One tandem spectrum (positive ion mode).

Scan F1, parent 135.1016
- 89.060 <100> <C4H9O2+ (C2H6O lost)>
- 117.048 <65>
- 107.023 <13>
- 113.869 <2>
Annotation: Ion formula C6H15O3+; adduct and structure open. Confidence 0.97. Retention time: 1085 s. CE 35.
Structure candidates for C6H14O3 [M+H]+, most likely first: 27% 2-(2-Ethoxyethoxy)ethanol, CCOCCOCCO | 73% not listed

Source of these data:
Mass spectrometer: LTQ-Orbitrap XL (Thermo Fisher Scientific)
This injection: blank injection
Data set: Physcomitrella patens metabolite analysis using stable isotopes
